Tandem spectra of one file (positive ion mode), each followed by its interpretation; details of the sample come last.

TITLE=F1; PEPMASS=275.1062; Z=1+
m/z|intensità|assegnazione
51.049|1.6|
56.050|11.5|C3H6N+
61.011|12.3|C2H5S+
65.934|1.7|
67.037|1.9|
70.065|51.5|C4H8N+
84.044|3.7|
86.096|8.3|C5H12N+
91.068|3.3|
102.913|1.6|
102.992|1.7|
104.053|20.0|C4H10NS+
116.071|100.0|C5H10NO2+
117.054|1.7|
146.117|3.0|
170.017|2.5|
197.129|3.8|
207.198|2.1|
247.111|3.7|
257.150|3.8|
261.972|2.1|
END
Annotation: Ion C11H19N2O4S+, likely [M+H]+ of C11H18N2O4S; structure open. Class: Carboxylic acids and derivatives. Confidence 0.98. Retention 3.8 min.
Candidates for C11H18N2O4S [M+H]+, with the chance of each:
- CSCCC(NC=O)C(=O)N1CCCC1C(=O)O (in silico), p=0.23
- none of these, p=0.77

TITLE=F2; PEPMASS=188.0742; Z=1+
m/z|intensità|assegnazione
57.070|25.7|C4H9+
58.065|11.0|C3H8N+
58.995|63.1|C2H3S+
84.081|84.5|C5H10N+
86.006|21.0|C3H4NS+
86.990|25.2|C3H3OS+
88.022|10.3|C3H6NS+
100.076|15.4|C5H10NO+
105.000|20.4|C3H5O2S+
107.086|9.1|C8H11+
129.102|11.1|
135.081|6.9|
142.068|55.3|C7H12NS+
143.082|10.4|
153.091|16.3|
171.101|11.5|
188.074|100.0|C8H14NO2S+ precursor
END
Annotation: Ion formula C8H14NO2S+; adduct and structure open. Class: Carboxylic acids and derivatives. Confidence 0.90. Retention 3.8 min.
Candidates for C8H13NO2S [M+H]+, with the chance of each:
- 2-butan-2-yl-4,5-dihydro-1,3-thiazole-4-carboxylic acid, CCC(C)C1=NC(C(=O)O)CS1, p=0.19
- CC(C)CC1=NC(C(=O)O)CS1, p=0.09
- CCCCC1=NC(C(=O)O)CS1 (in silico), p=0.08
- 2-tert-butyl-4,5-dihydro-1,3-thiazole-4-carboxylic acid, CC(C)(C)C1=NC(C(=O)O)CS1, p=0.04
- none of these, p=0.60

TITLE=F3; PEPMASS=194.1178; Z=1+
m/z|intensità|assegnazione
57.034|4.5|C3H5O+
58.065|19.3|C3H8N+
59.049|55.0|C3H7O+
60.053|9.9|
76.039|22.7|C2H6NO2+
81.905|2.8|
82.933|4.2|
91.064|22.3|
107.049|17.4|C7H7O+
135.044|86.4|C8H7O2+
149.060|4.8|C9H9O2+
194.117|100.0|C11H16NO2+ precursor
END
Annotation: Ion formula C11H16NO2+; adduct and structure open. Confidence 1.00. Retention 3.9 min.
Candidates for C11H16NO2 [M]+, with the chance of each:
- (4-carboxyphenyl)methyl-trimethylazanium, C[N+](C)(C)Cc1ccc(C(=O)O)cc1, p=0.33
- none of these, p=0.67

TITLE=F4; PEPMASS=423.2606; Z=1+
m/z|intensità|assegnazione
53.021|3.9|
70.065|100.0|C4H8N+
98.060|20.7|C5H8NO+
117.023|5.0|
126.055|13.9|C6H8NO2+
136.967|5.2|
140.112|4.3|
195.113|7.6|C10H15N2O2+
196.938|4.9|
229.155|30.0|C11H21N2O3+
261.876|4.8|
326.207|18.6|C16H28N3O4+
423.259|43.7|C21H35N4O5+ precursor
END
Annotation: Ion C21H35N4O5+, likely [M+H]+ of C21H34N4O5; structure open. Confidence 0.97. Retention 3.9 min.
Candidates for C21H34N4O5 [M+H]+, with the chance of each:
- CC(C)CC(NC(=O)C1CCCN1C(=O)C1CCCN1C(=O)C1CCCN1)C(=O)O (in silico), p=0.09
- CCC(C)C(NC(=O)C1CCCN1C(=O)C1CCCN1C(=O)C1CCCN1)C(=O)O (in silico), p=0.09
- none of these, p=0.82

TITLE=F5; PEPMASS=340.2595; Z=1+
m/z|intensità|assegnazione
55.054|1.5|
69.070|19.8|C5H9+
71.085|0.6|
73.065|1.3|
79.054|6.7|C6H7+
96.081|50.8|C6H10N+
97.065|3.4|C6H9O+
113.107|21.2|C6H13N2+
114.091|60.5|C6H12NO+
115.075|1.5|
132.102|0.7|
208.180|1.4|
209.165|48.2|C12H21N2O+
226.191|5.9|C12H24N3O+
227.175|19.8|C12H23N2O2+
228.159|1.7|
322.209|1.0|
322.248|63.8|C18H32N3O2+
340.259|100.0|C18H34N3O3+ precursor
END
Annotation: Ion formula C18H34N3O3+; adduct and structure open. Confidence 0.99. Retention 3.9 min.

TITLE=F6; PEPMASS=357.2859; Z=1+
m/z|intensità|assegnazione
60.898|3.6|
69.070|12.6|C5H9+
96.081|32.4|C6H10N+
99.044|14.8|C5H7O2+
100.047|5.1|
113.107|15.7|C6H13N2+
114.091|39.2|C6H12NO+
132.115|4.9|
183.234|4.9|
209.164|29.4|C12H21N2O+
227.175|10.3|C12H23N2O2+
322.248|40.0|C18H32N3O2+
340.259|100.0|C18H34N3O3+
END
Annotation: Ion formula C18H37N4O3+; adduct and structure open. Confidence 0.93. Retention 3.9 min.
Candidates, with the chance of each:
- O=C1CCCCCNC(=O)CCCCCNC(=O)CCCCCN1 as [M+NH4]+, p=0.22
- NCCCCCC(=O)NCCCCCC(=O)NCCCCCC(N)=O as [M+H]+ (in silico), p=0.05
- none of these, p=0.73

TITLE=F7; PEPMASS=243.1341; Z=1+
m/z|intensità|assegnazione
55.055|1.8|
57.070|2.8|
58.065|100.0|C3H8N+
67.054|2.1|
70.065|53.8|C4H8N+
81.070|6.9|C6H9+
84.044|16.4|C4H6NO+
84.081|16.3|C5H10N+
86.096|26.8|C5H12N+
113.060|2.8|
123.117|19.1|C9H15+
128.071|48.8|C6H10NO2+
130.086|2.3|
132.102|9.7|C6H14NO2+
140.143|6.2|C9H18N+
164.029|2.0|
165.105|2.0|
170.117|16.8|C9H16NO2+
184.023|2.3|
184.133|2.6|
197.128|6.9|C10H17N2O2+
243.134|3.1|C11H19N2O4+ precursor
END
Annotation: Ion formula C11H19N2O4+; adduct and structure open. Confidence 0.93. Retention 3.9 min.

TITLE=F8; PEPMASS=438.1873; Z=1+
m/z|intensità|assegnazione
55.054|8.3|C4H7+
72.081|100.0|C4H10N+
85.040|14.9|C3H5N2O+
88.039|28.9|C3H6NO2+
91.054|5.8|C7H7+
107.049|7.7|C7H7O+
114.091|70.3|C6H12NO+
119.049|13.0|C8H7O+
123.044|17.2|C7H7O2+
136.076|73.9|C8H10NO+
142.086|49.0|C7H12NO2+
146.060|5.2|C9H8NO+
147.044|9.5|C9H7O2+
165.055|33.5|C9H9O3+
182.081|47.4|C9H12NO3+
216.064|12.4|
237.087|9.9|C11H13N2O4+
251.102|20.8|C12H15N2O4+
257.113|11.4|C11H17N2O5+
262.070|9.5|C13H12NO5+
279.098|13.8|C13H15N2O5+
297.108|71.2|C13H17N2O6+
END
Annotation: Ion C20H28N3O8+, likely [M+H]+ of C20H27N3O8; structure open. Class: Polypeptides. Confidence 0.98. Retention 3.9 min.
Candidates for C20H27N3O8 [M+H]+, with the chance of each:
- CC(=O)NC(C(=O)NC(CC(=O)O)C(=O)NC(Cc1ccc(O)cc1)C(=O)O)C(C)C (in silico), p=0.22
- none of these, p=0.78

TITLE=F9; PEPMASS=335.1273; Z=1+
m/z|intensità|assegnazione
56.050|29.9|C3H6N+
61.011|24.5|C2H5S+
70.065|5.2|C4H8N+
84.044|83.0|C4H6NO+
93.883|3.2|
98.060|11.1|C5H8NO+
102.055|23.0|C4H8NO2+
104.053|58.1|C4H10NS+
112.087|4.6|
116.070|7.5|C5H10NO2+
139.969|3.8|
144.065|72.1|C6H10NO3+
146.064|27.1|C6H12NOS+
162.076|100.0|C6H12NO4+
174.058|8.0|C7H12NO2S+
215.128|9.9|C11H19O4+
246.886|4.1|
272.148|3.8|
311.888|4.6|
END
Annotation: Ion C13H23N2O6S+, likely [M+H]+ of C13H22N2O6S; structure open. Confidence 0.94. Retention 3.9 min.
Candidates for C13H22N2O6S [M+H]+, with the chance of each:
- COC(=O)C(CCC(=O)O)NC(=O)C(CCSC)NC(C)=O (in silico), p=0.20
- none of these, p=0.80

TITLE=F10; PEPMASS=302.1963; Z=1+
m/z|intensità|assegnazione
55.055|3.8|
60.081|16.5|C3H10N+
75.055|3.0|
81.070|96.1|C6H9+
84.081|5.5|C5H10N+
85.028|71.0|C4H5O2+
86.096|8.5|C5H12N+
91.062|7.9|
95.085|7.0|C7H11+
99.080|77.6|C6H11O+
123.081|4.1|C8H11O+
132.102|5.3|C6H14NO2+
143.118|9.0|
144.103|6.5|
243.123|7.3|C12H19O5+
281.061|3.7|
302.196|100.0|C15H28NO5+ precursor
END
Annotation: Lipid: CAR 8:1;O (C15H27NO5, [M+H]+). Retention 3.9 min.

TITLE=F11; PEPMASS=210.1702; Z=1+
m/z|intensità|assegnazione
57.034|5.7|C3H5O+
58.065|1.9|
59.049|100.0|C3H7O+
87.044|3.2|
117.091|22.5|C6H13O2+
118.156|2.1|
193.144|10.3|C9H21O4+
END
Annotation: Ion C9H24NO4+, likely [M+NH4]+ of C9H20O4; structure open. Confidence 0.98. Retention 4.0 min.
Candidates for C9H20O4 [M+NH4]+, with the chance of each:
- 1-[2-(2-hydroxypropoxy)propoxy]propan-2-ol, CC(O)COCC(C)OCC(C)O, p=0.14
- 3-[3-(3-hydroxypropoxy)propoxy]propan-1-ol, OCCCOCCCOCCCO, p=0.12
- 2-[2-(2-hydroxypropoxy)propoxy]propan-1-ol, CC(O)COC(C)COC(C)CO, p=0.07
- none of these, p=0.67

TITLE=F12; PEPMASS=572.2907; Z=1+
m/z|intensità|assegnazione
50.061|2.1|
70.065|100.0|C4H8N+
72.081|13.2|C4H10N+
84.045|3.8|
84.081|11.2|C5H10N+
86.096|17.5|C5H12N+
88.039|2.6|
96.893|2.4|
127.087|3.8|
129.102|5.4|C6H13N2O+
155.080|3.4|
199.108|20.5|C9H15N2O3+
201.124|5.6|C9H17N2O3+
227.102|14.5|C10H15N2O4+
326.171|7.4|C15H24N3O5+
347.159|3.1|
434.379|2.7|
441.196|7.7|C19H29N4O8+
572.292|12.2|C25H42N5O10+ precursor
END
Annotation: Ion C25H42N5O10+, likely [M+H]+ of C25H41N5O10; structure open. Confidence 0.99. Retention 4.0 min.

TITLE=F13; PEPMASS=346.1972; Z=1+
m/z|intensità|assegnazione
56.050|11.8|C3H6N+
58.065|8.7|C3H8N+
74.060|100.0|C3H8NO+
84.081|2.5|
86.060|12.1|C4H8NO+
86.096|33.0|C5H12N+
110.060|3.4|
114.055|6.8|C5H8NO2+
120.896|2.3|
124.112|3.0|
132.102|9.3|C6H14NO2+
141.138|4.1|C8H17N2+
158.118|3.0|
169.133|2.9|
187.144|3.1|
197.128|5.0|C10H17N2O2+
215.102|9.9|C9H15N2O4+
215.139|6.5|C10H19N2O3+
233.149|22.4|C10H21N2O4+
282.181|11.4|C14H24N3O3+
286.175|6.0|C13H24N3O4+
328.186|26.1|C15H26N3O5+
END
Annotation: Ion C15H28N3O6+, likely [M+H]+ of C15H27N3O6; structure open. Confidence 0.99. Retention 4.0 min.

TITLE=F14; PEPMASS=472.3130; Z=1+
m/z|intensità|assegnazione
55.055|8.0|C4H7+
64.014|1.3|
70.065|9.5|C4H8N+
72.081|100.0|C4H10N+
74.060|2.2|
84.081|1.9|
86.096|39.5|C5H12N+
143.118|19.5|C7H15N2O+
144.066|1.5|
156.197|1.6|
171.113|36.4|C8H15N2O2+
185.165|5.8|C10H21N2O+
203.139|15.4|C9H19N2O3+
208.788|1.6|
210.918|1.5|
213.160|6.1|C11H21N2O2+
225.160|7.5|C12H21N2O2+
270.181|30.5|C13H24N3O3+
284.196|1.7|
302.208|3.8|
355.272|5.8|
383.264|7.4|C19H35N4O4+
END
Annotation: Ion C22H42N5O6+, likely [M+H]+ of C22H41N5O6; structure open. Confidence 0.94. Retention 4.2 min.
Candidates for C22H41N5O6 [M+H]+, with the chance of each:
- CC(C)CC(NC(=O)C(NC(=O)C(C)NC(=O)C(N)C(C)C)C(C)C)C(=O)NC(C)C(=O)O (in silico), p=0.11
- none of these, p=0.89

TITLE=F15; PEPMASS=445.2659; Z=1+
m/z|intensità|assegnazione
65.906|3.2|
70.065|5.0|C4H8N+
72.081|4.5|C4H10N+
72.085|3.1|
84.044|18.6|C4H6NO+
86.096|100.0|C5H12N+
102.055|12.9|C4H8NO2+
108.027|3.5|
111.081|4.3|C7H11O+
132.102|13.6|C6H14NO2+
157.133|35.6|C8H17N2O+
185.129|25.8|C9H17N2O2+
197.128|12.5|C10H17N2O2+
215.138|4.2|C10H19N2O3+
243.133|43.9|C11H19N2O4+
261.144|7.7|C11H21N2O5+
314.171|10.3|C14H24N3O5+
425.501|3.9|
END
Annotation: Ion C20H37N4O7+, likely [M+H]+ of C20H36N4O7; structure open. Confidence 0.98. Retention 4.2 min.

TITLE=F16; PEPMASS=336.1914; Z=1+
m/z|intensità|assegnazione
50.941|1.0|
86.096|100.0|C5H12N+
120.081|56.0|C8H10N+
143.118|86.1|C7H15N2O+
148.168|1.1|
166.086|34.6|C9H12NO2+
168.177|1.2|
171.113|25.8|C8H15N2O2+
200.920|1.2|
254.096|8.8|
256.113|1.9|
273.121|1.3|
END
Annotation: Ion C17H26N3O4+, likely [M+H]+ of C17H25N3O4; structure open. Confidence 0.99. Retention 4.3 min.
Candidates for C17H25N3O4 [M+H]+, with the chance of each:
- Gly-Leu-Phe, CC(C)CC(NC(=O)CN)C(=O)NC(Cc1ccccc1)C(=O)O, p=0.20
- Leu-Gly-Phe, CC(C)CC(N)C(=O)NCC(=O)NC(Cc1ccccc1)C(=O)O, p=0.05
- Val-Ala-Phe, CC(NC(=O)C(N)C(C)C)C(=O)NC(Cc1ccccc1)C(=O)O, p=0.04
- none of these, p=0.71

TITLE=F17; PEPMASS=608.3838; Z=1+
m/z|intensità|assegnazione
50.970|2.3|
70.065|8.6|
86.096|2.8|
87.044|15.8|C4H7O2+
89.060|100.0|C4H9O2+
107.070|3.3|
118.019|2.4|
131.070|4.0|
133.086|49.6|C6H13O3+
177.112|22.7|C8H17O4+
221.138|3.4|
591.354|11.3|
597.593|2.9|
END
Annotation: Ion formula C26H58NO14+; adduct and structure open. Confidence 0.99. Retention 4.4 min.

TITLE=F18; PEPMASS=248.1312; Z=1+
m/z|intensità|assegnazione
55.055|5.6|C4H7+
57.034|8.8|C3H5O+
57.070|3.9|
67.054|19.5|C5H7+
76.022|9.8|C2H6NS+
89.006|8.2|C3H5OS+
97.066|3.9|
105.000|5.0|C3H5O2S+
109.101|17.5|C8H13+
122.027|77.5|C3H8NO2S+
127.112|44.8|C8H15O+
159.084|100.0|C8H15OS+
174.203|4.1|
248.132|11.7|C11H22NO3S+ precursor
END
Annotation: Ion C11H22NO3S+, likely [M+H]+ of C11H21NO3S; structure open. Class: Carboxylic acids and derivatives. Confidence 0.99. Retention 4.5 min.
Candidates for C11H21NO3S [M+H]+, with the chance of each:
- CCCCCC(=O)CCSCC(N)C(=O)O (in silico), p=0.16
- none of these, p=0.84

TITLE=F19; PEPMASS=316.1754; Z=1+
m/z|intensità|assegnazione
55.018|4.7|C3H3O+
55.054|7.2|C4H7+
57.034|8.3|C3H5O+
61.028|7.2|C2H5O2+
69.033|65.1|C4H5O+
83.049|25.7|C5H7O+
85.028|21.6|C4H5O2+
87.044|9.9|C4H7O2+
99.044|6.6|C5H7O2+
103.039|8.6|C4H7O3+
107.085|67.4|C8H11+
111.044|19.2|C6H7O2+
119.085|9.4|C9H11+
121.101|5.2|C9H13+
129.055|38.1|C6H9O3+
135.080|100.0|C9H11O+
139.112|5.2|C9H15O+
147.065|25.5|C6H11O4+
165.076|49.5|C6H13O5+
203.128|5.8|C10H19O4+
260.193|5.3|
299.147|8.1|C15H23O6+
END
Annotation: Ion formula C15H26NO6+; adduct and structure open. Confidence 0.99. Retention 4.5 min.

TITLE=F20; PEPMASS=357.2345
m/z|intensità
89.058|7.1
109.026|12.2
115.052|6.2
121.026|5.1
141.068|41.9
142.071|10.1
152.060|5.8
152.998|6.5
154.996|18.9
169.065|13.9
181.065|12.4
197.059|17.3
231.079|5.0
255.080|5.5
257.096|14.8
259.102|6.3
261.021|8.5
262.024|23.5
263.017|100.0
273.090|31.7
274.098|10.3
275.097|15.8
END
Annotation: Not annotated. Retention 4.5 min.

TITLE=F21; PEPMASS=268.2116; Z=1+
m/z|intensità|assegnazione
57.034|5.7|C3H5O+
59.049|100.0|C3H7O+
93.028|5.1|
117.091|23.2|C6H13O2+
175.132|6.9|C9H19O3+
180.121|4.9|
251.185|28.4|C12H27O5+
266.711|5.6|
END
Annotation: Ion C12H30NO5+, likely [M+NH4]+ of C12H26O5; structure open. Confidence 0.98. Retention 4.5 min.
Candidates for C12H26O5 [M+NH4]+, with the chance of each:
- 3-[3-[3-(3-hydroxypropoxy)propoxy]propoxy]propan-1-ol, OCCCOCCCOCCCOCCCO, p=0.48
- Tetrapropylene glycol, CC(O)COC(C)COC(C)COC(C)CO, p=0.23
- none of these, p=0.29

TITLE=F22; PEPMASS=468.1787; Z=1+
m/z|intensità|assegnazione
56.050|34.6|C3H6N+
61.011|26.0|C2H5S+
80.933|5.2|
84.044|77.0|C4H6NO+
98.060|19.5|C5H8NO+
102.055|99.1|C4H8NO2+
104.053|69.3|C4H10NS+
110.071|11.7|C5H8N3+
120.081|100.0|C8H10N+
136.891|5.4|
146.063|44.0|C6H12NOS+
156.076|7.5|C6H10N3O2+
166.086|44.8|C9H12NO2+
174.058|42.9|C7H12NO2S+
231.113|27.4|C13H15N2O2+
277.118|68.4|C14H17N2O4+
394.902|6.4|
422.301|7.1|
END
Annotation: Ion C21H30N3O7S+, likely [M+H]+ of C21H29N3O7S; structure open. Class: Polypeptides. Confidence 0.97. Retention 4.7 min.
Candidates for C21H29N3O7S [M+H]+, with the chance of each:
- CSCCC(NC(C)=O)C(=O)NC(CCC(=O)O)C(=O)NC(Cc1ccccc1)C(=O)O (in silico), p=0.22
- none of these, p=0.78

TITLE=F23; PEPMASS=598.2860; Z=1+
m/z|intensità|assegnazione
75.919|1.1|
86.096|79.9|C5H12N+
103.054|2.8|
120.081|100.0|C8H10N+
132.081|2.6|
143.118|2.4|
150.179|1.3|
177.102|4.7|C10H13N2O+
205.097|11.1|C11H13N2O2+
233.164|2.6|
261.159|3.5|
273.159|3.3|
281.112|18.6|C13H17N2O5+
318.181|23.8|C17H24N3O3+
352.162|2.0|
379.422|1.3|
394.195|1.5|
420.225|1.2|
437.254|7.8|
465.249|3.7|
560.107|1.3|
598.285|5.6|C30H40N5O8+ precursor
END
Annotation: Ion C30H40N5O8+, likely [M+H]+ of C30H39N5O8; structure open. Confidence 1.00. Retention 4.7 min.
Candidates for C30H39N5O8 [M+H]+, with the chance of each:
- CC(C)CC(NC(=O)CNC(=O)C(N)Cc1ccccc1)C(=O)NC(Cc1ccccc1)C(=O)NC(CC(=O)O)C(=O)O (in silico), p=0.17
- none of these, p=0.83

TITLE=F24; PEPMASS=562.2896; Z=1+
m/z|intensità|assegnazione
56.050|8.4|C3H6N+
60.044|3.6|
61.011|8.0|C2H5S+
72.081|31.9|C4H10N+
86.096|100.0|C5H12N+
91.063|3.5|
98.060|9.9|C5H8NO+
104.053|23.2|C4H10NS+
146.064|18.5|C6H12NOS+
147.870|4.4|
159.113|15.4|C7H15N2O2+
174.058|13.4|C7H12NO2S+
183.113|7.5|C9H15N2O2+
187.107|11.8|C8H15N2O3+
189.124|4.6|C8H17N2O3+
282.181|5.9|C14H24N3O3+
287.142|16.5|
356.162|42.6|
374.175|7.2|C16H28N3O5S+
389.235|4.5|
455.232|11.4|C21H35N4O5S+
481.579|4.9|
END
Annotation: Ion C24H44N5O8S+, likely [M+H]+ of C24H43N5O8S; structure open. Confidence 1.00. Retention 4.8 min.
Candidates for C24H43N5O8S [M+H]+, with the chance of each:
- CSCCC(NC(C)=O)C(=O)NC(CC(C)C)C(=O)NC(CO)C(=O)NC(C(=O)NC(C)C(=O)O)C(C)C (in silico), p=0.16
- none of these, p=0.84

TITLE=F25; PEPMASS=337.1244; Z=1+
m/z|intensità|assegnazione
56.050|54.2|C3H6N+
61.011|37.0|C2H5S+
85.938|1.8|
87.026|4.1|C4H7S+
98.060|10.0|C5H8NO+
104.053|100.0|C4H10NS+
116.070|4.4|C5H10NO2+
146.063|18.5|C6H12NOS+
147.048|27.9|C6H11O2S+
164.074|87.8|C6H14NO2S+
174.058|7.5|C7H12NO2S+
255.081|4.8|C11H15N2O3S+
299.170|2.1|
301.160|2.3|
END
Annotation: Ion C13H25N2O4S2+, likely [M+H]+ of C13H24N2O4S2; structure open. Class: Carboxylic acids and derivatives. Confidence 1.00. Retention 4.8 min.
Candidates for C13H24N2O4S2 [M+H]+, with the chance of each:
- COC(=O)C(CCSC)NC(=O)C(CCSC)NC(C)=O (in silico), p=0.20
- none of these, p=0.80

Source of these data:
Sample origin: Mus musculus
Acquired on: Q Exactive
Material: jejunum
Genotype: Baat knockout
Extract: 70% methanol
Study: BAAT knockout mouse metabolome
Accession: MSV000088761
